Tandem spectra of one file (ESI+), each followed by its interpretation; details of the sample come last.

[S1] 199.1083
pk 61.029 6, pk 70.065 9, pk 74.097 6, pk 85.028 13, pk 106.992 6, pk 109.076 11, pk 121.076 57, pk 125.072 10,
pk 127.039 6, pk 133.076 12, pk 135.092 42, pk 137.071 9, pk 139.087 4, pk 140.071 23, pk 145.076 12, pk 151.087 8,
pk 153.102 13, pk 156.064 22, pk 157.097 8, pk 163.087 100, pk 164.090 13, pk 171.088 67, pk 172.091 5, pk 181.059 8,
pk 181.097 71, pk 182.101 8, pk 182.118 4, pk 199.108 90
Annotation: Likely formula C9H14N2O3 ([M+H]+, ion C9H15N2O3+). RT 0.5 min.
Candidates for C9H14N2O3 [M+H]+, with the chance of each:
  0.26 2-Methyl-3-(2',3',4'-trihydroxybutyl)pyrazine, Cc1nccnc1CC(O)C(O)CO
  0.13 4-(6-methylpyrazin-2-yl)butane-1,2,3-triol, Cc1cncc(CC(O)C(O)CO)n1
  0.61 none of these
Peaks:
  m/z 61.029 C2H5O2+
  m/z 70.065 C4H8N+
  m/z 74.097 C4H12N+
  m/z 85.028 C4H5O2+
  m/z 109.076 C6H9N2+
  m/z 121.076 C7H9N2+
  m/z 125.072 C6H9N2O+
  m/z 127.039 C6H7O3+
  m/z 133.076 C8H9N2+
  m/z 135.092 C8H11N2+
  m/z 137.071 C7H9N2O+
  m/z 139.087 C7H11N2O+
  m/z 140.071 C7H10NO2+
  m/z 145.076 C9H9N2+
  m/z 151.087 C8H11N2O+
  m/z 153.102 C8H13N2O+
  m/z 157.097 C7H13N2O2+
  m/z 163.087 C9H11N2O+
  m/z 181.097 C9H13N2O2+
  m/z 199.108 C9H15N2O3+ precursor

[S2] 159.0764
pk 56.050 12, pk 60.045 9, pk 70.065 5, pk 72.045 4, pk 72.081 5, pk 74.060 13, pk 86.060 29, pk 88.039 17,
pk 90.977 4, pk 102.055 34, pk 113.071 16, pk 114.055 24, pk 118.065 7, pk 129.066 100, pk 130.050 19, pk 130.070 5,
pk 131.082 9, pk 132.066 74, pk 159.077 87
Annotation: Ion formula C6H11N2O3+; adduct and structure open. Likely class: Carboxylic acids and derivatives. RT 0.5 min.
Candidates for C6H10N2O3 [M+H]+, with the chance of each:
  0.14 2-[cyanomethyl(2-hydroxyethyl)amino]acetic acid, N#CCN(CCO)CC(=O)O
  0.86 none of these
Peaks:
  m/z 56.050 C3H6N+
  m/z 60.045 C2H6NO+
  m/z 70.065 C4H8N+
  m/z 72.045 C3H6NO+
  m/z 72.081 C4H10N+
  m/z 74.060 C3H8NO+
  m/z 86.060 C4H8NO+
  m/z 88.039 C3H6NO2+
  m/z 102.055 C4H8NO2+
  m/z 113.071 C5H9N2O+
  m/z 114.055 C5H8NO2+
  m/z 129.066 C5H9N2O2+
  m/z 130.050 C5H8NO3+
  m/z 131.082 C5H11N2O2+
  m/z 132.066 C5H10NO3+
  m/z 159.077 C6H11N2O3+ precursor

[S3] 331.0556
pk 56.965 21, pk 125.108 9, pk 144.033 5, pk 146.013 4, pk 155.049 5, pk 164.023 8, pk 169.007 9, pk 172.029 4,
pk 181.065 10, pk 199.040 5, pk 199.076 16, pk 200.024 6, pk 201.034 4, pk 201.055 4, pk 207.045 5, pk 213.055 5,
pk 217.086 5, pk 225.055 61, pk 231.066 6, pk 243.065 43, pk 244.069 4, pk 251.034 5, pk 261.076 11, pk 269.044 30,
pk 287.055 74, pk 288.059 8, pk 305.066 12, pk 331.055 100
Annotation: Unknown. RT 1.1 min.

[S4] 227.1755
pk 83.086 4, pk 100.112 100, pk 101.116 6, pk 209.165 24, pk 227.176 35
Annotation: Ion formula C12H23N2O2+; adduct and structure open. RT 1.2 min.
Peaks:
  m/z 83.086 C6H11+
  m/z 100.112 C6H14N+
  m/z 209.165 C12H21N2O+
  m/z 227.176 C12H23N2O2+ precursor

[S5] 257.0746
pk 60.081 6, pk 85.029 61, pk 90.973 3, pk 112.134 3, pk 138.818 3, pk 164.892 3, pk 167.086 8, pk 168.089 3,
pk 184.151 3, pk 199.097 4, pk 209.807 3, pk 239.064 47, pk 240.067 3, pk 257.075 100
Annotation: Ion formula C8H14N2NaO6+; adduct and structure open. Possibly formed in the source. RT 2.2 min.
Peaks:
  m/z 60.081 C3H10N+
  m/z 85.029 C4H5O2+
  m/z 239.064 C8H12N2NaO5+
  m/z 257.075 C8H14N2NaO6+ precursor

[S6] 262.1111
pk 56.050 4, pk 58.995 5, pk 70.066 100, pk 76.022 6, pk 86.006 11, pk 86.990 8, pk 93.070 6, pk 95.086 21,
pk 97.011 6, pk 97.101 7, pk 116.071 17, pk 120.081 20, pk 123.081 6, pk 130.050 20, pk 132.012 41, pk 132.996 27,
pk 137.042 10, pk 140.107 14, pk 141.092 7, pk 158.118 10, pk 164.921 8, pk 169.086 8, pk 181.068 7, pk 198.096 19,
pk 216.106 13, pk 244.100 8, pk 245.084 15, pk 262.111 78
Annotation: Likely formula C11H19NO4S ([M+H]+, ion C11H20NO4S+). Likely class: Carboxylic acids and derivatives. RT 2.3 min.
Candidates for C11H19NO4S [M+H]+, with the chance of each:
  0.19 O=C(O)CCCCCCC1NC(C(=O)O)CS1 (in silico)
  0.81 none of these
Peaks:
  m/z 56.050 C3H6N+
  m/z 58.995 C2H3S+
  m/z 70.066 C4H8N+
  m/z 76.022 C2H6NS+
  m/z 86.006 C3H4NS+
  m/z 86.990 C3H3OS+
  m/z 93.070 C7H9+
  m/z 95.086 C7H11+
  m/z 97.011 C5H5S+
  m/z 97.101 C7H13+
  m/z 116.071 C5H10NO2+
  m/z 120.081 C8H10N+
  m/z 123.081 C8H11O+
  m/z 130.050 C5H8NO3+
  m/z 132.012 C4H6NO2S+
  m/z 132.996 C4H5O3S+
  m/z 137.042 C8H9S+
  m/z 140.107 C8H14NO+
  m/z 141.092 C8H13O2+
  m/z 158.118 C8H16NO2+
  m/z 169.086 C9H13O3+
  m/z 181.068 C10H13OS+
  m/z 198.096 C10H16NOS+
  m/z 216.106 C10H18NO2S+
  m/z 244.100 C11H18NO3S+
  m/z 245.084 C11H17O4S+
  m/z 262.111 C11H20NO4S+ precursor

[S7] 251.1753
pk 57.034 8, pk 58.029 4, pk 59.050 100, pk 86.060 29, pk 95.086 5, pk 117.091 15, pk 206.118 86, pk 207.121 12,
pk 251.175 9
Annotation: Best structure, with high confidence: rivastigmine, CCN(C)C(=O)Oc1cccc(C(C)N(C)C)c1 (C14H22N2O2, [M+H]+). RT 2.7 min.
Candidates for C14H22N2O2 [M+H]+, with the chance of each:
  0.97 rivastigmine, CCN(C)C(=O)Oc1cccc(C(C)N(C)C)c1
  0.03 none of these
Peaks:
  m/z 57.034 C3H5O+
  m/z 58.029 C2H4NO+
  m/z 59.050 C3H7O+
  m/z 86.060 C4H8NO+ (*C(=O)N(C)CC)
  m/z 95.086 C7H11+
  m/z 117.091 C6H13O2+
  m/z 206.118 C12H16NO2+
  m/z 251.175 C14H23N2O2+ precursor

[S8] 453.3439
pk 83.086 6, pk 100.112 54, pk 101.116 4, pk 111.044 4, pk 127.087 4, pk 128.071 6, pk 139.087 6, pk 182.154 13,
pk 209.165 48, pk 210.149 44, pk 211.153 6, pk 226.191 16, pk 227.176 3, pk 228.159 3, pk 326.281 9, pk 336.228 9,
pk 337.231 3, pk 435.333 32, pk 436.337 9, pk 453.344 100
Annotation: Ion formula C24H45N4O4+; adduct and structure open. RT 2.8 min.
Peaks:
  m/z 83.086 C6H11+
  m/z 100.112 C6H14N+
  m/z 111.044 C6H7O2+
  m/z 127.087 C6H11N2O+
  m/z 128.071 C6H10NO2+
  m/z 139.087 C7H11N2O+
  m/z 182.154 C11H20NO+
  m/z 209.165 C12H21N2O+
  m/z 210.149 C12H20NO2+
  m/z 226.191 C12H24N3O+
  m/z 227.176 C12H23N2O2+
  m/z 228.159 C12H22NO3+
  m/z 326.281 C18H36N3O2+
  m/z 336.228 C18H30N3O3+
  m/z 435.333 C24H43N4O3+
  m/z 453.344 C24H45N4O4+ precursor

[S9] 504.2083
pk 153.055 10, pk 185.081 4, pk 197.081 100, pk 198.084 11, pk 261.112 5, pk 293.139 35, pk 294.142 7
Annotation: Likely formula C22H30O12 ([M+NH4]+, ion C22H34NO12+). RT 3.1 min.
Peaks:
  m/z 153.055 C8H9O3+
  m/z 185.081 C9H13O4+
  m/z 197.081 C10H13O4+
  m/z 261.112 C15H17O4+
  m/z 293.139 C16H21O5+

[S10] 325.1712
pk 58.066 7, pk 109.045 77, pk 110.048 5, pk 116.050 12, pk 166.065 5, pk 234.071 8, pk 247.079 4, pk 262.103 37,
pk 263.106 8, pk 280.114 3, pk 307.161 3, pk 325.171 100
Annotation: C20H21FN2O, seen as [M+H]+. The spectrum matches Citalopram, CN(C)CCCC1(c2ccc(F)cc2)OCc2cc(C#N)ccc21 (MSI level 2). RT 3.5 min.
Peaks:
  m/z 58.066 C3H8N+ dimethyliminium
  m/z 109.045 C7H6F+ fluorobenzyl
  m/z 116.050 C8H6N+
  m/z 166.065 C12H8N+
  m/z 262.103 C18H13FN+
  m/z 280.114 C18H15FNO+
  m/z 307.161 C20H20FN2+
  m/z 325.171 C20H22FN2O+ precursor

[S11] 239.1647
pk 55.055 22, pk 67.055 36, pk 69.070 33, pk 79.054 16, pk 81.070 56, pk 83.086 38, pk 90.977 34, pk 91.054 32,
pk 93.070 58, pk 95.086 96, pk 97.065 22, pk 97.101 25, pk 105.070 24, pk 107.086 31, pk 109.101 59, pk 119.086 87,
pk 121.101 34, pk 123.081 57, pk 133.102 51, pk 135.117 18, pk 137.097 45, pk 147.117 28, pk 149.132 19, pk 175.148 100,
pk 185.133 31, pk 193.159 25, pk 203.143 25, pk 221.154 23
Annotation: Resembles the [M+H-H2O]+ spectrum of FA 13:1;O2 (m/z 227.1642); the precursor differs by +C. 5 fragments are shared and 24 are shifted. Ion formula C14H23O3+. Treat the relationship as a lead only. RT 4.3 min.
Peaks:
  m/z 55.055 C4H7+
  m/z 67.055 C5H7+
  m/z 69.070 C5H9+
  m/z 79.054 C6H7+
  m/z 81.070 C6H9+
  m/z 83.086 C6H11+
  m/z 91.054 C7H7+
  m/z 93.070 C7H9+
  m/z 95.086 C7H11+
  m/z 97.065 C6H9O+
  m/z 97.101 C7H13+
  m/z 105.070 C8H9+
  m/z 107.086 C8H11+
  m/z 109.101 C8H13+
  m/z 119.086 C9H11+
  m/z 121.101 C9H13+
  m/z 123.081 C8H11O+
  m/z 133.102 C10H13+
  m/z 135.117 C10H15+
  m/z 137.097 C9H13O+
  m/z 147.117 C11H15+
  m/z 175.148 C13H19+
  m/z 193.159 C13H21O+

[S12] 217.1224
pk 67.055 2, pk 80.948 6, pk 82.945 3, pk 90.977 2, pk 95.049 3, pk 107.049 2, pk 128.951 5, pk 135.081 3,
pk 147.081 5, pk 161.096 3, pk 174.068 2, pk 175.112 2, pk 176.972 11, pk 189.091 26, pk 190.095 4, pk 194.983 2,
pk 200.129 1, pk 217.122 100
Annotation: Ion formula C14H17O2+; adduct and structure open. This ion alone may not settle the call. RT 4.4 min.
Peaks:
  m/z 67.055 C5H7+
  m/z 95.049 C6H7O+
  m/z 107.049 C7H7O+
  m/z 135.081 C9H11O+
  m/z 147.081 C10H11O+
  m/z 161.096 C11H13O+
  m/z 175.112 C12H15O+
  m/z 189.091 C12H13O2+
  m/z 217.122 C14H17O2+ precursor

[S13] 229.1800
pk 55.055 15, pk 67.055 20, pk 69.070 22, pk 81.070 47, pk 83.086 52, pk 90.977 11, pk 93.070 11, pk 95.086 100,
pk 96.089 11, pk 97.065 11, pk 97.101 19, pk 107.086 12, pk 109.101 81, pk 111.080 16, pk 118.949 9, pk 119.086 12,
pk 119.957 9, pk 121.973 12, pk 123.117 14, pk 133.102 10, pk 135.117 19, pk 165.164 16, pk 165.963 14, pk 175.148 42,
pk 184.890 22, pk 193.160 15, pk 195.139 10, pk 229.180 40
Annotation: Ion formula C13H25O3+; adduct and structure open. RT 4.5 min.
Peaks:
  m/z 55.055 C4H7+
  m/z 67.055 C5H7+
  m/z 69.070 C5H9+
  m/z 81.070 C6H9+
  m/z 83.086 C6H11+
  m/z 93.070 C7H9+
  m/z 95.086 C7H11+
  m/z 97.065 C6H9O+
  m/z 97.101 C7H13+
  m/z 107.086 C8H11+
  m/z 109.101 C8H13+
  m/z 111.080 C7H11O+
  m/z 119.086 C9H11+
  m/z 123.117 C9H15+
  m/z 133.102 C10H13+
  m/z 135.117 C10H15+
  m/z 165.164 C12H21+
  m/z 175.148 C13H19+
  m/z 193.160 C13H21O+
  m/z 195.139 C12H19O2+
  m/z 229.180 C13H25O3+ precursor

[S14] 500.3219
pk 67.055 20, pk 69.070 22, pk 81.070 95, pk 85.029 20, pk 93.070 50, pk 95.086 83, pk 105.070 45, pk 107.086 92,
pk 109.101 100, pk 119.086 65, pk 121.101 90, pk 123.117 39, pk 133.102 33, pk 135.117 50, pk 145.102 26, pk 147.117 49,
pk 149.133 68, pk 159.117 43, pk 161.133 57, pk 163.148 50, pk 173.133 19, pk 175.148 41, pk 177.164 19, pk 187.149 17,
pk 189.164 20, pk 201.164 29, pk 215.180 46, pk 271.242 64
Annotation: Likely formula C26H42O8 ([M+NH4]+, ion C26H46NO8+). RT 4.5 min.
Peaks:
  m/z 67.055 C5H7+
  m/z 69.070 C5H9+
  m/z 81.070 C6H9+
  m/z 85.029 C4H5O2+
  m/z 93.070 C7H9+
  m/z 95.086 C7H11+
  m/z 105.070 C8H9+
  m/z 107.086 C8H11+
  m/z 109.101 C8H13+
  m/z 119.086 C9H11+
  m/z 121.101 C9H13+
  m/z 123.117 C9H15+
  m/z 133.102 C10H13+
  m/z 135.117 C10H15+
  m/z 145.102 C11H13+
  m/z 147.117 C11H15+
  m/z 149.133 C11H17+
  m/z 159.117 C12H15+
  m/z 161.133 C12H17+
  m/z 163.148 C12H19+
  m/z 173.133 C13H17+
  m/z 175.148 C13H19+
  m/z 177.164 C13H21+
  m/z 187.149 C14H19+
  m/z 189.164 C14H21+
  m/z 201.164 C15H21+
  m/z 215.180 C16H23+
  m/z 271.242 C20H31+

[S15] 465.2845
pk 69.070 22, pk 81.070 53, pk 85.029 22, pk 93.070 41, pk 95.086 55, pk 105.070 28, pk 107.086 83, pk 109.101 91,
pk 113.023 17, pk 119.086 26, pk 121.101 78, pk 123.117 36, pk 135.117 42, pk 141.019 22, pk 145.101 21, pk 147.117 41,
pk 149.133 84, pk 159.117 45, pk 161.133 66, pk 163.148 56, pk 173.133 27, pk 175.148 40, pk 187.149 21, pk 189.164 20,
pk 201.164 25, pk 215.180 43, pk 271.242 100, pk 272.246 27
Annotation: Ion formula C26H41O7+; adduct and structure open. RT 4.5 min.
Peaks:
  m/z 69.070 C5H9+
  m/z 81.070 C6H9+
  m/z 85.029 C4H5O2+
  m/z 93.070 C7H9+
  m/z 95.086 C7H11+
  m/z 105.070 C8H9+
  m/z 107.086 C8H11+
  m/z 109.101 C8H13+
  m/z 113.023 C5H5O3+
  m/z 119.086 C9H11+
  m/z 121.101 C9H13+
  m/z 123.117 C9H15+
  m/z 135.117 C10H15+
  m/z 141.019 C6H5O4+
  m/z 145.101 C11H13+
  m/z 147.117 C11H15+
  m/z 149.133 C11H17+
  m/z 159.117 C12H15+
  m/z 161.133 C12H17+
  m/z 163.148 C12H19+
  m/z 173.133 C13H17+
  m/z 175.148 C13H19+
  m/z 187.149 C14H19+
  m/z 189.164 C14H21+
  m/z 201.164 C15H21+
  m/z 215.180 C16H23+
  m/z 271.242 C20H31+

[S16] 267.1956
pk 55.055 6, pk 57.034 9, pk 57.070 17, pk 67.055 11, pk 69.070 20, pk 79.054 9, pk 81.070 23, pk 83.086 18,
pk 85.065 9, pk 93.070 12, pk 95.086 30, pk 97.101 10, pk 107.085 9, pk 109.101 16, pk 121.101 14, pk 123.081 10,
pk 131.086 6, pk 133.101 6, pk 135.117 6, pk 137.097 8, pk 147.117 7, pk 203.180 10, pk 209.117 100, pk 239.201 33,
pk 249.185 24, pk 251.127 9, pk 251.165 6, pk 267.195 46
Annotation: Tentative composition C16H27O3+. RT 4.5 min.
Peaks:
  m/z 55.055 C4H7+
  m/z 57.034 C3H5O+
  m/z 57.070 C4H9+
  m/z 67.055 C5H7+
  m/z 69.070 C5H9+
  m/z 79.054 C6H7+
  m/z 81.070 C6H9+
  m/z 83.086 C6H11+
  m/z 85.065 C5H9O+
  m/z 93.070 C7H9+
  m/z 95.086 C7H11+
  m/z 97.101 C7H13+
  m/z 107.085 C8H11+
  m/z 109.101 C8H13+
  m/z 121.101 C9H13+
  m/z 123.081 C8H11O+
  m/z 131.086 C10H11+
  m/z 133.101 C10H13+
  m/z 135.117 C10H15+
  m/z 137.097 C9H13O+
  m/z 147.117 C11H15+
  m/z 203.180 C15H23+
  m/z 209.117 C12H17O3+
  m/z 239.201 C15H27O2+
  m/z 249.185 C16H25O2+
  m/z 251.165 C15H23O3+
  m/z 267.195 C16H27O3+ precursor

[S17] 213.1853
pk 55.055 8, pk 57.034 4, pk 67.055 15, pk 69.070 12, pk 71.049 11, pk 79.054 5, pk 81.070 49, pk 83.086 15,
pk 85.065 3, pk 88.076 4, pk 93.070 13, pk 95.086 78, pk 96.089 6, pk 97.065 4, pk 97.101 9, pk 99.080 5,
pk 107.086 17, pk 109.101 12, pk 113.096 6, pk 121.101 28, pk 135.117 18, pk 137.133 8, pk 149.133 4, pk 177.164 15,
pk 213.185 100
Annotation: Likely formula C13H24O2 ([M+H]+, ion C13H25O2+). RT 4.7 min.
Peaks:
  m/z 55.055 C4H7+
  m/z 57.034 C3H5O+
  m/z 67.055 C5H7+
  m/z 69.070 C5H9+
  m/z 71.049 C4H7O+
  m/z 79.054 C6H7+
  m/z 81.070 C6H9+
  m/z 83.086 C6H11+
  m/z 85.065 C5H9O+
  m/z 93.070 C7H9+
  m/z 95.086 C7H11+
  m/z 97.065 C6H9O+
  m/z 97.101 C7H13+
  m/z 99.080 C6H11O+
  m/z 107.086 C8H11+
  m/z 109.101 C8H13+
  m/z 113.096 C7H13O+
  m/z 135.117 C10H15+
  m/z 137.133 C10H17+
  m/z 149.133 C11H17+
  m/z 177.164 C13H21+
  m/z 213.185 C13H25O2+ precursor

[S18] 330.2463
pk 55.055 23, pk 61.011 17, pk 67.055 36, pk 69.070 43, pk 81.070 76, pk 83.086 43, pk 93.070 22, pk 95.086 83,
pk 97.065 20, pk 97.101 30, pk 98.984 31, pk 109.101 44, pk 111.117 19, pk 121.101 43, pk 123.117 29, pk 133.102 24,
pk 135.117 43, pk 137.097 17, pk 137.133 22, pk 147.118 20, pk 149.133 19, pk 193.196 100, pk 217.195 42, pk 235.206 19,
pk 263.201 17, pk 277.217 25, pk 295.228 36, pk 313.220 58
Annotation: Formula only (level 4): C18H35NO2S, [M+H]+. RT 4.8 min.
Peaks:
  m/z 55.055 C4H7+
  m/z 61.011 C2H5S+
  m/z 67.055 C5H7+
  m/z 69.070 C5H9+
  m/z 81.070 C6H9+
  m/z 83.086 C6H11+
  m/z 93.070 C7H9+
  m/z 95.086 C7H11+
  m/z 97.065 C6H9O+
  m/z 97.101 C7H13+
  m/z 109.101 C8H13+
  m/z 111.117 C8H15+
  m/z 121.101 C9H13+
  m/z 123.117 C9H15+
  m/z 133.102 C10H13+
  m/z 135.117 C10H15+
  m/z 137.097 C9H13O+
  m/z 137.133 C10H17+
  m/z 147.118 C11H15+
  m/z 149.133 C11H17+
  m/z 193.196 C14H25+
  m/z 217.195 C16H25+
  m/z 235.206 C16H27O+
  m/z 313.220 C18H33O2S+

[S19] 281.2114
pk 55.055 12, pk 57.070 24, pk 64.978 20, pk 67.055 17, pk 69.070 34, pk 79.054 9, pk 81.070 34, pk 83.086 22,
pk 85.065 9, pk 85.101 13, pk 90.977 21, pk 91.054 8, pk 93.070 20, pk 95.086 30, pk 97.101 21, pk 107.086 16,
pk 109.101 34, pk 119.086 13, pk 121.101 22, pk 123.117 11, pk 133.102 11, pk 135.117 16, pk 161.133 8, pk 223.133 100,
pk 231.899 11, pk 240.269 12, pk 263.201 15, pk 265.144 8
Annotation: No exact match. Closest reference: FA 16:1 ([M+H-H2O]+ 237.2213), shifted by +43.9898 (+CO2). 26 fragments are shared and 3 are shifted. Ion formula C17H29O3+. The formula is firmer than the structure. RT 5.1 min.
Peaks:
  m/z 55.055 C4H7+
  m/z 57.070 C4H9+
  m/z 67.055 C5H7+
  m/z 69.070 C5H9+
  m/z 79.054 C6H7+
  m/z 81.070 C6H9+
  m/z 83.086 C6H11+
  m/z 85.065 C5H9O+
  m/z 85.101 C6H13+
  m/z 93.070 C7H9+
  m/z 95.086 C7H11+
  m/z 97.101 C7H13+
  m/z 107.086 C8H11+
  m/z 109.101 C8H13+
  m/z 119.086 C9H11+
  m/z 121.101 C9H13+
  m/z 123.117 C9H15+
  m/z 133.102 C10H13+
  m/z 135.117 C10H15+
  m/z 223.133 C13H19O3+
  m/z 263.201 C17H27O2+

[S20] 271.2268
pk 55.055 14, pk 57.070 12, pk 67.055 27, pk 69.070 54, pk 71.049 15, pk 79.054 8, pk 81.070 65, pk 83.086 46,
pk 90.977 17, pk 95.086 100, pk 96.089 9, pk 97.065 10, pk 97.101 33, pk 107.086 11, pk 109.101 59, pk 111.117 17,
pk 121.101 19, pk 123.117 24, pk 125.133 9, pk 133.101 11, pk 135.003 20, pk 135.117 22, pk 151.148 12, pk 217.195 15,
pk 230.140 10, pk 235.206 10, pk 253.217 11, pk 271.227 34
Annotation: Ion formula C16H31O3+; adduct and structure open. RT 5.3 min.
Peaks:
  m/z 55.055 C4H7+
  m/z 57.070 C4H9+
  m/z 67.055 C5H7+
  m/z 69.070 C5H9+
  m/z 71.049 C4H7O+
  m/z 79.054 C6H7+
  m/z 81.070 C6H9+
  m/z 83.086 C6H11+
  m/z 95.086 C7H11+
  m/z 97.065 C6H9O+
  m/z 97.101 C7H13+
  m/z 107.086 C8H11+
  m/z 109.101 C8H13+
  m/z 111.117 C8H15+
  m/z 121.101 C9H13+
  m/z 123.117 C9H15+
  m/z 125.133 C9H17+
  m/z 133.101 C10H13+
  m/z 135.117 C10H15+
  m/z 151.148 C11H19+
  m/z 217.195 C16H25+
  m/z 235.206 C16H27O+
  m/z 253.217 C16H29O2+
  m/z 271.227 C16H31O3+ precursor

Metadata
Organism or sample type: Homo sapiens
MS platform: Q Exactive
Study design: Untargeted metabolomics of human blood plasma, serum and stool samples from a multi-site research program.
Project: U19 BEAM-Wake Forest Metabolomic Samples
Tags: Serum, Plasma, Fecal
Accession: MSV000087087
